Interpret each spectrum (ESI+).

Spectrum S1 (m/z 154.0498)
154.0494/999 C7H8NO3+ precursor, 149.0123/35, 140.0353/80, 136.0380/38 C7H6NO2+ loss of H2O, 134.9407/45, 126.0546/212 C6H8NO2+ loss of CO, 110.0601/275 C6H8NO+ loss of CO2, 109.0475/29, 108.0443/358 C6H6NO+ loss of CH2O2, 96.0444/49 C5H6NO+ loss of C2H2O2, 95.0482/31 C6H7O+ loss of CHNO2, 94.0282/39 C5H4NO+ loss of C2H4O2, 92.0502/41 C6H6N+ loss of CH2O3, 80.0505/75 C5H6N+ loss of C2H2O3
What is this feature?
C7H8NO3+; most likely C7H7NO3 as [M+H]+. No structure assigned. Elutes at 0.6 min.
Possible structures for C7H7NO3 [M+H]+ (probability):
1-Methyl-6-oxo-1,6-dihydropyridine-3-carboxylic acid, Cn1cc(C(=O)O)ccc1=O: 0.18
other: 0.82

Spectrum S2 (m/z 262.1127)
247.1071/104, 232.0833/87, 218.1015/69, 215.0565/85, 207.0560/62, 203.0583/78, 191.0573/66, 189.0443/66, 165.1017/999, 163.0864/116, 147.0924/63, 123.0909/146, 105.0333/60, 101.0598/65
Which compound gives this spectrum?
Not annotated. Elutes at 0.8 min.

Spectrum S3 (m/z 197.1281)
197.1250/194, 179.1175/999 C10H15N2O+ loss of H2O, 174.9818/432, 156.9732/197, 153.1015/170 C8H13N2O+ loss of C2H4O, 151.1222/944 C9H15N2+ loss of CH2O2, 138.9607/147, 137.1078/214 C8H13N2+ loss of C2H4O2, 122.0826/147 C7H10N2+•, 109.0741/121, 105.0349/174, 96.0663/194, 95.0617/209, 82.0532/192
Identity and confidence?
C10H17N2O2+; most likely C10H16N2O2 as [M+H]+. No structure assigned. Elutes at 0.8 min.
Possible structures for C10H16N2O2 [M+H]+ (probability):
7-(1H-imidazol-2-yl)heptanoic acid, O=C(O)CCCCCCc1ncc[nH]1: 0.15
7-(1H-imidazol-5-yl)heptanoic acid, O=C(O)CCCCCCc1cnc[nH]1: 0.08
other: 0.77

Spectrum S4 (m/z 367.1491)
365.1341/501, 332.1144/245 C17H18NO6+ loss of H2O + NH3, 303.1345/132 C16H19N2O4+ loss of CH2O2 + H2O, 229.0967/301 C13H13N2O2+ loss of C4H10O5, 188.0703/999 C11H10NO2+ loss of C6H13NO5, 183.0976/380 C5H15N2O5+ loss of C12H8O2, 170.0595/144 C11H8NO+ loss of C6H15NO6, 168.0790/148 C9H12O3+•, 156.0811/235 C11H10N+, 147.0617/136, 146.0597/554 C9H8NO+, 144.0791/344, 132.0813/146 C9H10N+, 130.0650/147 C9H8N+
Identity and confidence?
C17H23N2O7+; most likely C17H22N2O7 as [M+H]+. No structure assigned. Elutes at 0.9 min.

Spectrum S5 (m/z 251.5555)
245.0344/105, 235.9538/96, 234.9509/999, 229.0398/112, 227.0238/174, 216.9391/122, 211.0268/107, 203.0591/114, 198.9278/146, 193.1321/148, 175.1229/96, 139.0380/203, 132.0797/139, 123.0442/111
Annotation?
No annotation. Elutes at 1.3 min.

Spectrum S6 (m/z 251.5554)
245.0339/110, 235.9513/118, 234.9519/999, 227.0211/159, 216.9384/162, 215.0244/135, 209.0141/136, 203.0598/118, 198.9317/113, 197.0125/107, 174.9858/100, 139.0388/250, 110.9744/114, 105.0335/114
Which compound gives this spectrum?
Unassigned. Elutes at 1.3 min.

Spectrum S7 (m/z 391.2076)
389.1991/135, 373.1977/92 C17H29N2O7+ loss of H2O, 355.1855/241 C17H27N2O6+ loss of 2 H2O, 308.1696/73, 307.1661/321 C16H23N2O4+ loss of CH8O4, 248.1504/55 C11H22NO5+ loss of C6H9NO3, 234.0818/70, 233.0774/403 C8H13N2O6+ loss of C9H18O2, 231.1420/128, 230.1382/999 C11H20NO4+ loss of C6H11NO4, 212.1270/153 C11H18NO3+ loss of C6H13NO5, 164.1069/117 C10H14NO+, 139.0386/52 C7H7O3+, 116.0693/61 C5H10NO2+
Which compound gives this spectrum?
C17H31N2O8+; most likely C17H30N2O8 as [M+H]+. No structure assigned. Elutes at 1.4 min.
Possible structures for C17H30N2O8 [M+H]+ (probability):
CC(C)CC(NCC(=O)C(O)C(O)C(O)CO)C(=O)N1CCCC1C(=O)O (in silico): 0.17
CCC(C)C(NCC(=O)C(O)C(O)C(O)CO)C(=O)N1CCCC1C(=O)O (in silico): 0.03
other: 0.80

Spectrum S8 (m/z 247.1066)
217.0726/125 C12H11NO3+•, 215.0233/145, 181.0365/86, 174.0894/105, 170.0602/156 C11H8NO+ loss of C2H7NO2, 160.0769/85, 157.0842/116, 156.0807/999 C11H10N+ loss of C2H5NO3, 155.0393/90, 146.0592/132 C9H8NO+ loss of C4H7NO2, 144.0793/92, 132.0809/142 C9H10N+ loss of C4H5NO3, 130.0660/207 C9H8N+ loss of C4H7NO3, 129.0700/222 C10H9+ loss of C3H6N2O3
Best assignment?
C13H15N2O3+; most likely C13H14N2O3 as [M+H]+. No structure assigned. Elutes at 1.4 min.
Possible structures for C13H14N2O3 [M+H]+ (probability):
O=C(O)C1Cc2c([nH]c3ccccc23)C(CO)N1: 0.38
3-(2-acetyl-1H-indol-3-yl)-2-aminopropanoic acid, CC(=O)c1[nH]c2ccccc2c1CC(N)C(=O)O: 0.04
3-(3-acetylindol-3-yl)-2-aminopropanoic acid, CC(=O)C1(CC(N)C(=O)O)C=Nc2ccccc21: 0.03
other: 0.55

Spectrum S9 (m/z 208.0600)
184.9695/91, 174.9844/220, 163.0584/60, 162.0546/999 C9H8NO2+ loss of CH2O2, 156.9732/69, 148.0381/70 C8H6NO2+ loss of C2H4O2, 144.0444/227 C9H6NO+ loss of CH2O2 + H2O, 138.9639/34, 134.0599/194 C8H8NO+ loss of C2H2O3, 116.0486/112 C8H6N+ loss of C2H4O4, 105.0334/89 C7H5O+ loss of C3H5NO3, 96.0466/46, 92.0494/30, 84.9618/35
Annotation?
C10H10NO4+; most likely C10H9NO4 as [M+H]+. No structure assigned. Elutes at 1.5 min.
Possible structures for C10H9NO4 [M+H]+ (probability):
2-(7-hydroxy-2-oxo-1,3-dihydroindol-3-yl)acetic acid, O=C(O)CC1C(=O)Nc2c(O)cccc21: 0.14
2-(6-hydroxy-2-oxo-1,3-dihydroindol-3-yl)acetic acid, O=C(O)CC1C(=O)Nc2cc(O)ccc21: 0.05
2-(5-hydroxy-2-oxo-1,3-dihydroindol-3-yl)acetic acid, O=C(O)CC1C(=O)Nc2ccc(O)cc21 (in silico): 0.03
other: 0.78

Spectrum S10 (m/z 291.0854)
289.1235/123, 282.0263/138, 261.0279/339, 256.0497/108, 243.0189/115, 233.0728/110, 217.0372/132, 215.0215/122, 207.0636/159 C11H11O4+ loss of C4H4O2, 161.0590/132 C10H9O2+ loss of C5H6O4, 158.0947/102, 147.0429/200 C9H7O2+ loss of C6H8O4, 139.0386/999 C7H7O3+ loss of C8H8O3, 123.0441/602 C7H7O2+ loss of C8H8O4
Identity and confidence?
Composition C15H15O6+; not identified further. Elutes at 1.7 min.
Possible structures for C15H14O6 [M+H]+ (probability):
epicatechin, Oc1cc(O)c2c(c1)OC(c1ccc(O)c(O)c1)C(O)C2: 0.26
3`,4,4`,5,7-Pentahydroxyflavan, Oc1cc(O)c2c(c1)OC(c1ccc(O)c(O)c1)CC2O: 0.05
other: 0.69

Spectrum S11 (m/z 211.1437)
211.1458/264 C11H19N2O2+ precursor, 209.1282/127, 194.1375/104, 193.1327/803 C11H17N2O+ loss of H2O, 168.0796/98, 165.1393/534 C10H17N2+ loss of CH2O2, 163.1225/95 C10H15N2+ loss of CH4O2, 163.0603/112, 149.0597/496, 109.0760/246 C6H9N2+ loss of C5H10O2, 105.0342/999 C7H5O+ loss of C4H14N2O, 96.0682/315, 95.0592/124 C5H7N2+ loss of C6H12O2, 84.9601/169
What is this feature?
C11H19N2O2+; most likely C11H18N2O2 as [M+H]+. No structure assigned. Elutes at 1.8 min.
Possible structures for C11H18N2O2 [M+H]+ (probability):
8-(1H-imidazol-2-yl)octanoic acid, O=C(O)CCCCCCCc1ncc[nH]1: 0.14
8-(1H-imidazol-5-yl)octanoic acid, O=C(O)CCCCCCCc1cnc[nH]1: 0.07
7-(1-methylimidazol-2-yl)heptanoic acid, Cn1ccnc1CCCCCCC(=O)O: 0.04
other: 0.75

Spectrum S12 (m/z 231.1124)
188.0706/29 C11H10NO2+ loss of C2H5N, 169.0851/46, 168.0799/275 C12H10N+ loss of CH5NO2, 167.0717/36, 159.0993/76, 158.0963/999 C11H12N+ loss of C2H3NO2, 157.0881/114 C11H11N+•, 156.0807/107 C11H10N+ loss of C2H5NO2, 154.0646/112 C11H8N+ loss of C2H7NO2, 146.0600/87 C9H8NO+ loss of C4H7NO, 144.0794/112 C10H10N+ loss of C3H5NO2, 143.0722/391 C10H9N+•, 130.0647/175 C9H8N+ indolylmethyl (quinolinium), 118.0656/51 C8H8N+ loss of C5H7NO2
Annotation?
[M+H]+ of Tetrahydroharman-3-carboxylic acid (C13H14N2O2); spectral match. CC1NC(C(=O)O)Cc2c1[nH]c1ccccc21. Elutes at 1.9 min.

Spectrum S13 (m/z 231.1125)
188.0699/31 C11H10NO2+ loss of C2H5N, 169.0856/52, 168.0802/276 C12H10N+ loss of CH5NO2, 167.0729/31, 159.0996/77, 158.0963/999 C11H12N+ loss of C2H3NO2, 157.0883/118 C11H11N+•, 156.0808/126 C11H10N+ loss of C2H5NO2, 154.0652/115 C11H8N+ loss of C2H7NO2, 146.0596/87 C9H8NO+ loss of C4H7NO, 144.0787/122, 143.0727/431 C10H9N+•, 130.0649/180 C9H8N+ indolylmethyl (quinolinium), 118.0645/53 C8H8N+ loss of C5H7NO2
Identity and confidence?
Tetrahydroharman-3-carboxylic acid, C13H14N2O2, [M+H]+, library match (level 2). SMILES CC1NC(C(=O)O)Cc2c1[nH]c1ccccc21 A positional isomer or stereoisomer could give the same spectrum. Elutes at 1.9 min.

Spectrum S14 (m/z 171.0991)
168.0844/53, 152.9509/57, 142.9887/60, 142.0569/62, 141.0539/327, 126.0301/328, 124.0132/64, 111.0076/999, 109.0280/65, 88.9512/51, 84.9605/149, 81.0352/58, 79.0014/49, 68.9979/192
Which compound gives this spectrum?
Not annotated. Elutes at 1.9 min.

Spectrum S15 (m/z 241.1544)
235.0474/59, 223.1442/179 C12H19N2O2+ loss of H2O, 217.0368/131, 205.1332/114 C12H17N2O+ loss of 2 H2O, 199.0282/89, 178.1434/77, 177.1387/999 C11H17N2+ loss of CH2O2 + H2O, 173.0486/55, 163.0762/43 C10H11O2+ loss of C2H10N2O, 160.1124/45 C11H14N+ loss of CH7NO3, 108.0689/103 C6H8N2+•, 107.0610/61 C6H7N2+ loss of C6H14O3, 105.0341/162 C7H5O+ loss of C5H16N2O2, 95.0600/50 C5H7N2+ loss of C7H14O3
Which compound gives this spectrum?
Formula only (level 4): C12H20N2O3, [M+H]+. Elutes at 1.9 min.

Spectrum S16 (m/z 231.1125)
221.0703/74, 203.0587/121, 185.0496/73, 169.0851/104, 168.0798/316 C12H10N+ loss of CH5NO2, 158.0961/999 C11H12N+ loss of C2H3NO2, 157.0895/105 C11H11N+•, 156.0808/107 C11H10N+ loss of C2H5NO2, 154.0654/131 C11H8N+ loss of C2H7NO2, 146.0587/114 C9H8NO+ loss of C4H7NO, 144.0788/110, 143.0728/393 C10H9N+•, 130.0651/144 C9H8N+ loss of C4H7NO2, 105.0349/91
What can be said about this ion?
[M+H]+ of C13H14N2O2. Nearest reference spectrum Tetrahydroharman-3-carboxylic acid, CC1NC(C(=O)O)Cc2c1[nH]c1ccccc21; the fit is partial, so an isomer is as likely. Elutes at 2.1 min.

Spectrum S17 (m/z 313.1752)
313.1753/160 C15H25N2O5+ precursor, 311.1932/34, 295.1622/49, 294.9171/38, 269.1486/75 C13H21N2O4+ loss of C2H4O, 261.0615/42, 251.1393/165 C13H19N2O3+ loss of C2H6O2, 243.0534/35, 233.1286/31, 217.0742/37, 150.0630/56, 149.0594/999 C9H9O2+ loss of C6H16N2O3, 105.0334/316 C7H5O+, 102.0911/109 C5H12NO+
Annotation?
C15H25N2O5+ fits the precursor and fragments; [M+H]+ of C15H24N2O5. Structure not assigned. Elutes at 2.3 min.

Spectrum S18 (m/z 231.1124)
183.0908/71, 169.0859/70, 168.0805/298 C12H10N+ loss of CH5NO2, 167.0727/60, 159.0992/86, 158.0962/999 C11H12N+ loss of C2H3NO2, 157.0871/109, 156.0808/122 C11H10N+ loss of C2H5NO2, 154.0644/109 C11H8N+ loss of C2H7NO2, 146.0596/89 C9H8NO+ loss of C4H7NO, 144.0791/105, 143.0726/421 C10H9N+•, 130.0648/178 C9H8N+ indolylmethyl (quinolinium), 118.0637/46
What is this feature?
[M+H]+, C13H14N2O2, CC1NC(C(=O)O)Cc2c1[nH]c1ccccc21, Tetrahydroharman-3-carboxylic acid [level 2] Isomers are not excluded. Elutes at 2.4 min.

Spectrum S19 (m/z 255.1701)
255.1700/666 C13H23N2O3+ precursor, 252.9605/79, 238.1642/66, 237.1590/635 C13H21N2O2+ loss of H2O, 234.9501/253, 220.1509/120, 219.1489/999 C13H19N2O+ loss of 2 H2O, 216.9404/47, 209.1630/47 C12H21N2O+ loss of CH2O2, 192.1578/71, 191.1538/581 C12H19N2+ loss of CH2O2 + H2O, 121.0752/77 C7H9N2+ loss of C6H14O3, 108.0682/240 C6H8N2+•, 107.0601/100 C6H7N2+ loss of C7H16O3
Best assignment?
C13H23N2O3+; most likely C13H22N2O3 as [M+H]+. No structure assigned. Elutes at 2.5 min.

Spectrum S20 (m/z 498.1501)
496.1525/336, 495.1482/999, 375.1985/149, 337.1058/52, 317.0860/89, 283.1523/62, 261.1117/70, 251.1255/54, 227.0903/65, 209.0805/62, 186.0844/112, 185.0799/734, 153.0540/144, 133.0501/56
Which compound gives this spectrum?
Unknown. Elutes at 2.5 min.

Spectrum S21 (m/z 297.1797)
297.1802/999 C15H25N2O4+ precursor, 295.2024/153, 295.1660/200, 281.1847/88, 280.1735/92, 279.1691/877 C15H23N2O3+ loss of H2O, 277.1552/261, 251.1749/103 C14H23N2O2+ loss of CH2O2, 249.1598/237 C14H21N2O2+ loss of CH4O2, 215.0223/176, 207.1478/459 C12H19N2O+ loss of C3H6O3, 197.0120/106, 179.1531/98 C11H19N2+ loss of C4H6O4, 168.0880/87
Which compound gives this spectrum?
Best ion formula, uncertain: C15H25N2O4+. Elutes at 2.8 min.

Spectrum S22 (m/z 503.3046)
501.2342/38, 291.1194/58, 271.1303/44, 261.1090/38, 221.1366/30 C10H21O5+, 178.1172/32, 177.1113/260 C8H17O4+, 175.0954/31 C8H15O4+, 134.0894/58, 133.0852/999 C6H13O3+, 131.0691/34 C6H11O3+, 90.0633/54, 89.0599/876 C4H9O2+, 87.0443/63 C4H7O2+
Annotation?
Putatively undecaethylene glycol (C22H46O12, [M+H]+): OCCOCCOCCOCCOCCOCCOCCOCCOCCOCCOCCO. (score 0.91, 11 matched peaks). Elutes at 3.2 min.

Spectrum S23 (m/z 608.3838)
608.3836/84 C26H58NO14+ precursor, 592.3601/79, 591.3576/221, 381.1317/96, 365.1371/78, 363.1219/58, 347.1565/218, 267.1558/400, 221.1378/89 C10H21O5+, 177.1113/431 C8H17O4+, 134.0886/69, 133.0853/999 C6H13O3+, 131.0695/61, 89.0598/528 C4H9O2+
Identity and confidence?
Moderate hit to HO-PEG13-OH, C(COCCOCCOCCOCCOCCOCCOCCO)OCCOCCOCCOCCOCCO; C26H54O14 as [M+NH4]+. The formula is firmer than the structure. Elutes at 3.4 min.

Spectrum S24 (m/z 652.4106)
652.4100/156 C28H62NO15+ precursor, 636.3867/91, 635.3836/264, 337.1042/200, 221.1373/104 C10H21O5+, 182.0804/57, 178.1158/54, 177.1116/473 C8H17O4+, 175.0956/61 C8H15O4+, 134.0890/73, 133.0853/999 C6H13O3+, 131.0696/59 C6H11O3+, 89.0598/501 C4H9O2+, 87.0440/56 C4H7O2+
What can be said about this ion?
Formula C28H58O15, ion [M+NH4]+. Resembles HO-PEG14-OH (OCCOCCOCCOCCOCCOCCOCCOCCOCCOCCOCCOCCOCCOCCO) but not peak for peak; possibly an isomer. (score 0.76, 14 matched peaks). Elutes at 3.4 min.

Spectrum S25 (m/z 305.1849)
245.1642/186 C15H21N2O+ loss of C2H4O2, 181.1042/89, 180.1011/999 C10H14NO2+ loss of C7H11NO, 168.1005/32, 167.0910/45, 166.0858/178 C9H12NO2+ loss of C8H13NO, 162.0901/68 C10H12NO+ loss of C7H13NO2, 138.0910/226 C8H12NO+ loss of C9H13NO2, 124.0749/191 C7H10NO+ loss of C10H15NO2, 122.0951/33, 121.0881/72, 120.0805/85 C8H10N+ loss of C9H15NO3, 108.0808/151 C7H10N+ loss of C10H15NO3, 95.0853/93 C7H11+
Best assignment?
Composition C17H25N2O3+; not identified further. Elutes at 3.7 min.

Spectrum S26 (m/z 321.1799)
275.1747/88 C16H23N2O2+ loss of CH2O2, 261.1594/82 C15H21N2O2+ loss of C2H4O2, 233.1651/94 C14H21N2O+ loss of C3H4O3, 196.0961/278 C10H14NO3+ loss of C7H11NO, 178.0859/380 C10H12NO2+ loss of C7H13NO2, 169.1047/51, 168.1013/714 C9H14NO2+ loss of C8H11NO2, 151.0948/92, 150.0911/999 C9H12NO+ loss of C8H13NO3, 136.0753/837 C8H10NO+ loss of C9H15NO3, 134.0961/66 C9H12N+ loss of C8H13NO4, 126.0909/313 C7H12NO+ loss of C10H13NO3, 108.0806/757 C7H10N+, 83.0859/150 C6H11+
Which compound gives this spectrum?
C17H25N2O4+; most likely C17H24N2O4 as [M+H]+. No structure assigned. Elutes at 3.9 min.

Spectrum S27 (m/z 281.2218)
281.2217/657 C16H29N2O2+ precursor, 264.2141/152, 263.2112/999 C16H27N2O+ loss of H2O, 236.2198/25, 235.2165/180 C15H27N2+ loss of CH2O2, 165.1381/59 C10H17N2+ loss of C6H12O2, 152.1305/117, 151.1229/29
Annotation?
C16H29N2O2+; most likely C16H28N2O2 as [M+H]+. No structure assigned. Elutes at 4.1 min.

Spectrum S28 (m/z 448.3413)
432.3376/41, 431.3344/331, 430.3308/999 C27H44NO3+ loss of H2O, 273.2205/25, 255.2098/23, 161.1319/27, 128.0701/152 C6H10NO2+
Annotation?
Composition C27H46NO4+; not identified further. Class: Steroids and steroid derivatives. Elutes at 4.1 min.

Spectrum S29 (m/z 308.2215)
308.2216/999 C18H30NO3+ precursor, 292.2169/16, 291.2142/118, 290.2109/679 C18H28NO2+ loss of H2O, 263.2194/19, 262.2159/121 C17H28NO+ loss of CH2O2, 206.1527/15, 192.1376/44 C12H18NO+ loss of C6H12O2, 179.1295/111 C11H17NO+•, 178.1226/23, 137.0823/18, 136.0750/65 C8H10NO+ loss of C10H20O2, 123.0670/33, 122.0599/49 C7H8NO+ loss of C11H22O2
What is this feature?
C18H30NO3+; most likely C18H29NO3 as [M+H]+. No structure assigned. Class: Pyridines and derivatives. Elutes at 4.2 min.

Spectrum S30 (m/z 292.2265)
292.2263/999 C18H30NO2+ precursor, 290.2104/189, 277.2261/77, 275.2193/100, 274.2148/529 C18H28NO+ loss of H2O, 272.2005/115, 247.0857/75, 246.2217/112 C17H28N+ loss of CH2O2, 221.1040/36, 176.1429/50 C12H18N+ loss of C6H12O2, 168.1011/37 C9H14NO2+ loss of C9H16, 163.1351/71 C11H17N+•, 120.0807/76 C8H10N+ loss of C10H20O2, 107.0732/38
Annotation?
C18H30NO2+; most likely C18H29NO2 as [M+H]+. No structure assigned. Elutes at 4.2 min.
Possible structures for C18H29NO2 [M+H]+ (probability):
Cc1cccc(CCCCCCCCCCCC(=O)O)n1 (in silico): 0.08
CCCCCc1cccc(CCCCCCCC(=O)O)n1 (in silico): 0.03
other: 0.89

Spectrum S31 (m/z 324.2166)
324.2163/999 C18H30NO4+ precursor, 322.2703/60, 322.2408/62, 322.1701/51, 307.2087/177, 306.2058/903 C18H28NO3+ loss of H2O, 305.2221/72, 278.2106/94 C17H28NO2+ loss of CH2O2, 215.0223/45, 195.1249/138 C11H17NO2+•, 194.1163/67 C11H16NO2+ loss of C7H14O2, 138.0540/135 C7H8NO2+ loss of C11H22O2, 105.0711/47, 95.0872/48
Identity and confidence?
C18H30NO4+; most likely C18H29NO4 as [M+H]+. No structure assigned. Elutes at 4.3 min.

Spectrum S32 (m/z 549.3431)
549.3433/999 C32H45N4O4+ precursor, 547.3770/44, 547.3292/55, 427.2774/187, 426.2746/648 C25H36N3O3+ loss of C7H9NO, 425.2632/284, 424.2591/792 C25H34N3O3+ loss of C7H11NO, 302.1941/118, 301.1903/649 C18H25N2O2+, 300.1820/311 C18H24N2O2+•, 299.1749/305 C18H23N2O2+, 261.1095/33, 180.1015/33 C10H14NO2+, 166.0864/29
Identity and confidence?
C32H45N4O4+; most likely C32H44N4O4 as [M+H]+. No structure assigned. Elutes at 4.5 min.

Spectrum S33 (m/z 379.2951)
379.2955/194 C22H39N2O3+ precursor, 362.2863/209, 361.2850/972 C22H37N2O2+ loss of H2O, 345.2615/236, 344.2580/999 C22H34NO2+ loss of H2O + NH3, 273.1841/504, 255.1739/213, 245.1900/399 C17H25O+ loss of C5H14N2O2, 175.1116/287 C12H15O+, 175.0752/340 C11H11O2+, 163.0748/418 C10H11O2+, 161.0955/247 C11H13O+, 151.0753/289 C9H11O2+, 147.0798/438 C10H11O+
Annotation?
C22H39N2O3+; most likely C22H38N2O3 as [M+H]+. No structure assigned. Elutes at 4.8 min.

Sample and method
Species: Homo sapiens
Acquired on: impact
This injection: material: Urine; method: C18 RP-UHPLC, positive mode, Bruker Maxis Impact
Project: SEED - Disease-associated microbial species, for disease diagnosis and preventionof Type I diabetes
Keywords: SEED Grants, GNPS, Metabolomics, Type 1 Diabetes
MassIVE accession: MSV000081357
